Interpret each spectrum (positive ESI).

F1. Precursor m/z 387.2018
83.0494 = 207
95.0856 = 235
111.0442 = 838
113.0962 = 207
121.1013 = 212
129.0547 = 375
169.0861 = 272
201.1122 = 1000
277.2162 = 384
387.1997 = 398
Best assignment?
Composition C19H31O8+; not identified further. RT = 8.2 min.
Peaks:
  387.1997 C19H31O8+ precursor
  201.1122 C10H17O4+ (C9H14O4 lost)
  169.0861 C9H13O3+
  129.0547 C6H9O3+
  121.1013 C9H13+
  113.0962 C7H13O+
  111.0442 C6H7O2+
  95.0856 C7H11+
  83.0494 C5H7O+

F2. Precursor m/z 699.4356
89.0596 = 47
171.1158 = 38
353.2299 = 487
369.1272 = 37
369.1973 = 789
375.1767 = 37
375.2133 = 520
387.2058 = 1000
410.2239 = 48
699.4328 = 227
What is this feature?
Unknown. RT = 8.2 min

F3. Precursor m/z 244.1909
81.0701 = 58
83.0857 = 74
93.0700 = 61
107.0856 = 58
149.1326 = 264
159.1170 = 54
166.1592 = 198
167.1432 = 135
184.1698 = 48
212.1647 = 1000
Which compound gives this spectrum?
C13H26NO3+; most likely C13H25NO3 as [M+H]+. No structure assigned. RT = 8.3 min.
Peaks:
  212.1647 C12H22NO2+ (CH4O lost)
  184.1698 C11H22NO+ (C2H4O2 lost)
  167.1432 C11H19O+ (C2H7NO2 lost)
  166.1592 C11H20N+ (C2H6O3 lost)
  159.1170 C12H15+ (CH11NO3 lost)
  149.1326 C11H17+ (C2H9NO3 lost)
  107.0856 C8H11+ (C5H15NO3 lost)
  93.0700 C7H9+ (C6H17NO3 lost)
  83.0857 C6H11+ (C7H15NO3 lost)
  81.0701 C6H9+ (C7H17NO3 lost)

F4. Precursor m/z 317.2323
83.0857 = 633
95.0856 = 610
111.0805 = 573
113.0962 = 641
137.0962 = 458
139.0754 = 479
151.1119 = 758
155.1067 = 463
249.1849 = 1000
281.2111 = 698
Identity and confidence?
C17H33O5+; most likely C17H32O5 as [M+H]+. No structure assigned. RT = 8.3 min.
Peaks:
  281.2111 C17H29O3+ (2 H2O lost)
  249.1849 C16H25O2+ (CH8O3 lost)
  155.1067 C9H15O2+ (C8H18O3 lost)
  151.1119 C10H15O+ (C7H18O4 lost)
  139.0754 C8H11O2+ (C9H22O3 lost)
  137.0962 C9H13O+ (C8H20O4 lost)
  113.0962 C7H13O+
  111.0805 C7H11O+
  95.0856 C7H11+
  83.0857 C6H11+

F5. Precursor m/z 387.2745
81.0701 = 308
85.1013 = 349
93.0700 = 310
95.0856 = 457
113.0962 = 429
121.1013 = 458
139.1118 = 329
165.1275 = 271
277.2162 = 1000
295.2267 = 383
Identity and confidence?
Composition C21H39O6+; not identified further. RT = 8.3 min.
Peaks:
  295.2267 C18H31O3+ (C3H8O3 lost)
  277.2162 C18H29O2+ (C3H10O4 lost)
  165.1275 C11H17O+
  139.1118 C9H15O+
  121.1013 C9H13+
  113.0962 C7H13O+
  95.0856 C7H11+
  93.0700 C7H9+
  85.1013 C6H13+
  81.0701 C6H9+

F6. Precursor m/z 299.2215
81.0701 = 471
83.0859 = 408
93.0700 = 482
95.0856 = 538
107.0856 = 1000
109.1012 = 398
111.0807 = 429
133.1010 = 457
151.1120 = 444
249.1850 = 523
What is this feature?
C17H31O4+; most likely C17H30O4 as [M+H]+. No structure assigned. RT = 8.3 min.
Peaks:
  249.1850 C16H25O2+ (CH6O2 lost)
  151.1120 C10H15O+ (C7H16O3 lost)
  133.1010 C10H13+ (C7H18O4 lost)
  111.0807 C7H11O+ (C10H20O3 lost)
  109.1012 C8H13+ (C9H18O4 lost)
  107.0856 C8H11+ (C9H20O4 lost)
  95.0856 C7H11+
  93.0700 C7H9+
  83.0859 C6H11+
  81.0701 C6H9+

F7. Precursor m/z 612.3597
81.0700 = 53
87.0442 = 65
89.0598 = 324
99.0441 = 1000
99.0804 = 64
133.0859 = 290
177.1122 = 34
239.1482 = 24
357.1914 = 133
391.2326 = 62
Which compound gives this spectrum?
C28H54NO13+; most likely C28H50O13 as [M+NH4]+. No structure assigned. RT = 8.4 min.
Peaks:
  391.2326 C19H35O8+
  133.0859 C6H13O3+
  99.0804 C6H11O+
  99.0441 C5H7O2+
  89.0598 C4H9O2+
  87.0442 C4H7O2+
  81.0700 C6H9+

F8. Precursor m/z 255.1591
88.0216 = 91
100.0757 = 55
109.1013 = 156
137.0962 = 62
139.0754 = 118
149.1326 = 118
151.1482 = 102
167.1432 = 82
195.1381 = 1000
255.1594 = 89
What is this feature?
Composition C14H23O4+; not identified further. RT = 8.5 min.
Peaks:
  255.1594 C14H23O4+ precursor
  195.1381 C12H19O2+ (C2H4O2 lost)
  167.1432 C11H19O+ (C3H4O3 lost)
  151.1482 C11H19+ (C3H4O4 lost)
  149.1326 C11H17+ (C3H6O4 lost)
  139.0754 C8H11O2+ (C6H12O2 lost)
  137.0962 C9H13O+ (C5H10O3 lost)
  109.1013 C8H13+ (C6H10O4 lost)

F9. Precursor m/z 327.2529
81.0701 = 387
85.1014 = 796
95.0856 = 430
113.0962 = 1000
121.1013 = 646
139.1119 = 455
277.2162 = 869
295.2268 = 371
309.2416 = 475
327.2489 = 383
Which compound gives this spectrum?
C19H35O4+; most likely C19H34O4 as [M+H]+. No structure assigned. Class: Fatty Acyls. RT = 8.5 min.
Peaks:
  295.2268 C18H31O3+ (CH4O lost)
  277.2162 C18H29O2+ (CH6O2 lost)
  139.1119 C9H15O+ (C10H20O3 lost)
  121.1013 C9H13+
  113.0962 C7H13O+
  95.0856 C7H11+
  85.1014 C6H13+
  81.0701 C6H9+

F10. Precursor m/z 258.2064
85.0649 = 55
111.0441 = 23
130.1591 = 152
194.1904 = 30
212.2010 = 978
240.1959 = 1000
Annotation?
C14H28NO3+; most likely C14H27NO3 as [M+H]+. No structure assigned. Class: Fatty Acyls. RT = 8.6 min.
Possible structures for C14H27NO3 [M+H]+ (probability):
  6-(octylamino)-6-oxohexanoic acid, CCCCCCCCNC(=O)CCCCC(=O)O 0.30
  other 0.70
Peaks:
  240.1959 C14H26NO2+ (H2O lost)
  212.2010 C13H26NO+ (CH2O2 lost)
  130.1591 C8H20N+ (C6H8O3 lost)
  85.0649 C5H9O+ (C9H19NO2 lost)

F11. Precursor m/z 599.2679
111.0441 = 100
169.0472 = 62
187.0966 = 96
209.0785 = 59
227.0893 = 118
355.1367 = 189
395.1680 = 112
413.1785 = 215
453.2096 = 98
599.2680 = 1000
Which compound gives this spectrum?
C27H44NaO13+; most likely C27H44O13 as [M+Na]+. No structure assigned. Class: Carboxylic acids and derivatives. RT = 8.6 min.
Peaks:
  599.2680 C27H44NaO13+ precursor
  453.2096 C21H34NaO9+ (C6H10O4 lost)
  413.1785 C18H30NaO9+ (C9H14O4 lost)
  395.1680 C18H28NaO8+
  355.1367 C15H24NaO8+
  227.0893 C9H16NaO5+
  209.0785 C9H14NaO4+
  187.0966 C9H15O4+
  169.0472 C6H10NaO4+
  111.0441 C6H7O2+

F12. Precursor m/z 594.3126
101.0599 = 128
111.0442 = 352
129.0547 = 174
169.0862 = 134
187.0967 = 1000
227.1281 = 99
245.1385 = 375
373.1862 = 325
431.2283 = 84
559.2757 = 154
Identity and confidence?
C27H48NO13+; most likely C27H44O13 as [M+NH4]+. No structure assigned. Class: Carboxylic acids and derivatives. RT = 8.6 min.
Peaks:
  559.2757 C27H43O12+ (H2O + NH3 lost)
  431.2283 C21H35O9+ (C6H13NO4 lost)
  373.1862 C18H29O8+
  245.1385 C12H21O5+
  227.1281 C12H19O4+
  187.0967 C9H15O4+
  169.0862 C9H13O3+
  129.0547 C6H9O3+
  111.0442 C6H7O2+
  101.0599 C5H9O2+

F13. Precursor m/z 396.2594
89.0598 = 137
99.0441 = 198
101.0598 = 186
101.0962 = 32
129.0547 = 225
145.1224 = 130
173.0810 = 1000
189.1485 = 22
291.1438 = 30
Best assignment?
C18H38NO8+; most likely C18H34O8 as [M+NH4]+. No structure assigned. RT = 8.7 min.
Possible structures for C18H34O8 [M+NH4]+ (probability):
  CCCCOCCOCCOCCOCCOC(=O)CCCC(=O)OC (in silico) 0.19
  other 0.81
Peaks:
  173.0810 C8H13O4+
  145.1224 C8H17O2+
  129.0547 C6H9O3+
  101.0598 C5H9O2+
  99.0441 C5H7O2+
  89.0598 C4H9O2+

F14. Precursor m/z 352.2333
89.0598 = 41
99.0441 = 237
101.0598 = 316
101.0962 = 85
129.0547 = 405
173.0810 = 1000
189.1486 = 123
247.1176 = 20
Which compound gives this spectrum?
C16H34NO7+; most likely C16H30O7 as [M+NH4]+. No structure assigned. RT = 8.7 min.
Possible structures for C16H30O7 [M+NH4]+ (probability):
  CCCCOCCOCCOCCOC(=O)CCCC(=O)OC (in silico) 0.18
  other 0.82
Peaks:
  189.1486 C10H21O3+ (C6H13NO4 lost)
  173.0810 C8H13O4+ (C8H21NO3 lost)
  129.0547 C6H9O3+
  101.0962 C6H13O+
  101.0598 C5H9O2+
  99.0441 C5H7O2+
  89.0598 C4H9O2+

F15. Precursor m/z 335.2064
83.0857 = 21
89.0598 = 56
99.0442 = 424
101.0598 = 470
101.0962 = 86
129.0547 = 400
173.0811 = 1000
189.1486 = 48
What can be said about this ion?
C16H31O7+; most likely C16H30O7 as [M+H]+. No structure assigned. RT = 8.7 min.
Possible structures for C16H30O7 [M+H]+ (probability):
  CCCCOCCOCCOCCOC(=O)CCCC(=O)OC (in silico) 0.15
  other 0.85
Peaks:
  189.1486 C10H21O3+ (C6H10O4 lost)
  173.0811 C8H13O4+ (C8H18O3 lost)
  129.0547 C6H9O3+
  101.0962 C6H13O+
  101.0598 C5H9O2+
  99.0442 C5H7O2+
  89.0598 C4H9O2+

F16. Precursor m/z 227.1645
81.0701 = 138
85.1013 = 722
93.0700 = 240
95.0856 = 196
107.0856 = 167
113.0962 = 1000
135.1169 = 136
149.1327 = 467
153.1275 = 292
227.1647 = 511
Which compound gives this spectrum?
Composition C13H23O3+; not identified further. RT = 8.7 min.
Peaks:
  227.1647 C13H23O3+ precursor
  153.1275 C10H17O+ (C3H6O2 lost)
  149.1327 C11H17+ (C2H6O3 lost)
  135.1169 C10H15+ (C3H8O3 lost)
  113.0962 C7H13O+ (C6H10O2 lost)
  107.0856 C8H11+ (C5H12O3 lost)
  95.0856 C7H11+ (C6H12O3 lost)
  93.0700 C7H9+ (C6H14O3 lost)
  85.1013 C6H13+ (C7H10O3 lost)
  81.0701 C6H9+ (C7H14O3 lost)

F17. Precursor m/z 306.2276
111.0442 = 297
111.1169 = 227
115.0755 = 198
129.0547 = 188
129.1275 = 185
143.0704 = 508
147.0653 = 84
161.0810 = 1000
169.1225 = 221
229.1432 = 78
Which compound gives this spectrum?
Unassigned. RT = 8.8 min

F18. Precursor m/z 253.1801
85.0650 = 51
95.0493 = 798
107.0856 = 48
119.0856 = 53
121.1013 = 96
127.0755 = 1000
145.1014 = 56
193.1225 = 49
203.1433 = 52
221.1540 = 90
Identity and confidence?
C15H25O3+; most likely C15H24O3 as [M+H]+. No structure assigned. RT = 8.9 min.
Peaks:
  221.1540 C14H21O2+ (CH4O lost)
  203.1433 C14H19O+ (CH6O2 lost)
  193.1225 C12H17O2+ (C3H8O lost)
  127.0755 C7H11O2+ (C8H14O lost)
  121.1013 C9H13+ (C6H12O3 lost)
  119.0856 C9H11+ (C6H14O3 lost)
  107.0856 C8H11+ (C7H14O3 lost)
  95.0493 C6H7O+ (C9H18O2 lost)
  85.0650 C5H9O+ (C10H16O2 lost)

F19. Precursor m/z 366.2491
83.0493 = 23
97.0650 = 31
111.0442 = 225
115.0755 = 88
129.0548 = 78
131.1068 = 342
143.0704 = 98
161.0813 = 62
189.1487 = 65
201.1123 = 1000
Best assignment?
C17H36NO7+; most likely C17H32O7 as [M+NH4]+. No structure assigned. RT = 8.9 min.
Peaks:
  201.1123 C10H17O4+ (C7H19NO3 lost)
  189.1487 C10H21O3+ (C7H15NO4 lost)
  161.0813 C7H13O4+
  143.0704 C7H11O3+
  131.1068 C7H15O2+
  129.0548 C6H9O3+
  115.0755 C6H11O2+
  111.0442 C6H7O2+

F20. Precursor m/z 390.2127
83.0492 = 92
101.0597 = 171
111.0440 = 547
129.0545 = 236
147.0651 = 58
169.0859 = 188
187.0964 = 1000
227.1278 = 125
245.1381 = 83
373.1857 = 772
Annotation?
Composition C18H32NO8+; not identified further. Class: Carboxylic acids and derivatives. RT = 9.0 min.
Peaks:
  373.1857 C18H29O8+ (NH3 lost)
  245.1381 C12H21O5+ (C6H11NO3 lost)
  227.1278 C12H19O4+ (C6H13NO4 lost)
  187.0964 C9H15O4+
  169.0859 C9H13O3+
  147.0651 C6H11O4+
  129.0545 C6H9O3+
  111.0440 C6H7O2+
  101.0597 C5H9O2+
  83.0492 C5H7O+

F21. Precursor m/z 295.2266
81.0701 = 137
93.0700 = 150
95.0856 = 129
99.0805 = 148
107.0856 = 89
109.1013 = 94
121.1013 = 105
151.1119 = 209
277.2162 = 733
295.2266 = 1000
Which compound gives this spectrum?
Composition C18H31O3+; not identified further. RT = 9.0 min.
Peaks:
  295.2266 C18H31O3+ precursor
  277.2162 C18H29O2+ (H2O lost)
  151.1119 C10H15O+ (C8H16O2 lost)
  121.1013 C9H13+ (C9H18O3 lost)
  109.1013 C8H13+ (C10H18O3 lost)
  107.0856 C8H11+ (C10H20O3 lost)
  99.0805 C6H11O+ (C12H20O2 lost)
  95.0856 C7H11+
  93.0700 C7H9+
  81.0701 C6H9+

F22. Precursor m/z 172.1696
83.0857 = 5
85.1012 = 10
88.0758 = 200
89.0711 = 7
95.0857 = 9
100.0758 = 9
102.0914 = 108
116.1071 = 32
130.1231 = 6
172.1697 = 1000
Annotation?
C10H22NO+; most likely C10H21NO as [M+H]+. No structure assigned. RT = 9.0 min.
Possible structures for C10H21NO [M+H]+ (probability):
  Decanamide, CCCCCCCCCC(N)=O 0.20
  other 0.80
Peaks:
  172.1697 C10H22NO+ precursor
  116.1071 C6H14NO+ (C4H8 lost)
  102.0914 C5H12NO+ (C5H10 lost)
  100.0758 C5H10NO+ (C5H12 lost)
  95.0857 C7H11+ (C3H11NO lost)
  88.0758 C4H10NO+ (C6H12 lost)
  85.1012 C6H13+ (C4H9NO lost)

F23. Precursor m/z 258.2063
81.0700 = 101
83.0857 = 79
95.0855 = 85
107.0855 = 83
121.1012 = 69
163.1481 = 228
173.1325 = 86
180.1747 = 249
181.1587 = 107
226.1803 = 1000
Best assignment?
Composition C14H28NO3+; not identified further. Class: Fatty Acyls. RT = 9.1 min.
Peaks:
  226.1803 C13H24NO2+ (CH4O lost)
  181.1587 C12H21O+ (C2H7NO2 lost)
  180.1747 C12H22N+ (C2H6O3 lost)
  173.1325 C13H17+ (CH11NO3 lost)
  163.1481 C12H19+ (C2H9NO3 lost)
  121.1012 C9H13+ (C5H15NO3 lost)
  107.0855 C8H11+ (C6H17NO3 lost)
  95.0855 C7H11+ (C7H17NO3 lost)
  83.0857 C6H11+ (C8H17NO3 lost)
  81.0700 C6H9+ (C8H19NO3 lost)

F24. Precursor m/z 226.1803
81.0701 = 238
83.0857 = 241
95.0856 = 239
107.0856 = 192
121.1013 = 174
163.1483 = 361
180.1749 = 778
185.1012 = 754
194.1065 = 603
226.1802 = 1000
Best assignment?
Composition C13H24NO2+; not identified further. RT = 9.1 min.
Peaks:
  226.1802 C13H24NO2+ precursor
  180.1749 C12H22N+ (CH2O2 lost)
  163.1483 C12H19+ (CH5NO2 lost)
  121.1013 C9H13+ (C4H11NO2 lost)
  107.0856 C8H11+ (C5H13NO2 lost)
  95.0856 C7H11+ (C6H13NO2 lost)
  83.0857 C6H11+ (C7H13NO2 lost)
  81.0701 C6H9+ (C7H15NO2 lost)

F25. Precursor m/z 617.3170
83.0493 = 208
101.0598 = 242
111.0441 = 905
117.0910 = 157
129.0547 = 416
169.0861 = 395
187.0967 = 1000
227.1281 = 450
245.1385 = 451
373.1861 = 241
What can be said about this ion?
Composition C30H49O13+; not identified further. RT = 9.1 min.
Peaks:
  373.1861 C18H29O8+
  245.1385 C12H21O5+
  227.1281 C12H19O4+
  187.0967 C9H15O4+
  169.0861 C9H13O3+
  129.0547 C6H9O3+
  117.0910 C6H13O2+
  111.0441 C6H7O2+
  101.0598 C5H9O2+
  83.0493 C5H7O+

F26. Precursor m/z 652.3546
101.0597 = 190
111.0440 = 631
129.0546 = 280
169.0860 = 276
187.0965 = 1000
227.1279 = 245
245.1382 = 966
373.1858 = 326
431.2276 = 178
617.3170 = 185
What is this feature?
C30H54NO14+; most likely C30H50O14 as [M+NH4]+. No structure assigned. Class: Carboxylic acids and derivatives. RT = 9.1 min.
Peaks:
  617.3170 C30H49O13+ (H2O + NH3 lost)
  431.2276 C21H35O9+
  373.1858 C18H29O8+
  245.1382 C12H21O5+
  227.1279 C12H19O4+
  187.0965 C9H15O4+
  169.0860 C9H13O3+
  129.0546 C6H9O3+
  111.0440 C6H7O2+
  101.0597 C5H9O2+

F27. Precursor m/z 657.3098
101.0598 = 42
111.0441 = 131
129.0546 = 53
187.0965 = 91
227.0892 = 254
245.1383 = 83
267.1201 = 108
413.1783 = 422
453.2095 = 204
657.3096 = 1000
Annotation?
C30H50NaO14+; most likely C30H50O14 as [M+Na]+. No structure assigned. RT = 9.1 min.
Peaks:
  657.3096 C30H50NaO14+ precursor
  453.2095 C21H34NaO9+
  413.1783 C18H30NaO9+
  267.1201 C12H20NaO5+
  245.1383 C12H21O5+
  227.0892 C9H16NaO5+
  187.0965 C9H15O4+
  129.0546 C6H9O3+
  111.0441 C6H7O2+
  101.0598 C5H9O2+

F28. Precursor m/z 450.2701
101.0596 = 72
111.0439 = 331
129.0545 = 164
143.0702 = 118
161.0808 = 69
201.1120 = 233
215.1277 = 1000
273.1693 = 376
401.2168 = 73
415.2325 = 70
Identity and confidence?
C21H40NO9+; most likely C21H36O9 as [M+NH4]+. No structure assigned. RT = 9.2 min.
Peaks:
  415.2325 C21H35O8+ (H2O + NH3 lost)
  401.2168 C20H33O8+ (CH7NO lost)
  273.1693 C14H25O5+ (C7H15NO4 lost)
  215.1277 C11H19O4+
  201.1120 C10H17O4+
  161.0808 C7H13O4+
  143.0702 C7H11O3+
  129.0545 C6H9O3+
  111.0439 C6H7O2+
  101.0596 C5H9O2+

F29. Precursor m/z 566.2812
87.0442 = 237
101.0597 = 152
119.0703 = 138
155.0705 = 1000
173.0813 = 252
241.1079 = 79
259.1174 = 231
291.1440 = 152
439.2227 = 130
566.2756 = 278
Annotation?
C25H44NO13+; most likely C25H40O13 as [M+NH4]+. No structure assigned. RT = 9.3 min.
Peaks:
  566.2756 C25H44NO13+ precursor
  291.1440 C13H23O7+
  259.1174 C12H19O6+
  241.1079 C12H17O5+
  173.0813 C8H13O4+
  155.0705 C8H11O3+
  119.0703 C5H11O3+
  101.0597 C5H9O2+
  87.0442 C4H7O2+

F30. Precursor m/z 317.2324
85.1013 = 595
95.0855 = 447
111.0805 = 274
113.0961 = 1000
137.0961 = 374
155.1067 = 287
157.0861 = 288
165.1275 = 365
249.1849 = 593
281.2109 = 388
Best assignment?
C17H33O5+; most likely C17H32O5 as [M+H]+. No structure assigned. RT = 9.3 min.
Peaks:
  281.2109 C17H29O3+ (2 H2O lost)
  249.1849 C16H25O2+ (CH8O3 lost)
  165.1275 C11H17O+ (C6H16O4 lost)
  157.0861 C8H13O3+ (C9H20O2 lost)
  155.1067 C9H15O2+ (C8H18O3 lost)
  137.0961 C9H13O+ (C8H20O4 lost)
  113.0961 C7H13O+
  111.0805 C7H11O+
  95.0855 C7H11+
  85.1013 C6H13+

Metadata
Source given for the study: environmental samples
Mass spectrometer: Q Exactive
Study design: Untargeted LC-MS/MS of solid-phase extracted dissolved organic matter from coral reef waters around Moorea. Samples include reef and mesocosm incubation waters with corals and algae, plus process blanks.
Extract: solid-phase extraction (PPL)
Material: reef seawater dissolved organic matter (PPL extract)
Setting: coral reef, Moorea
Project: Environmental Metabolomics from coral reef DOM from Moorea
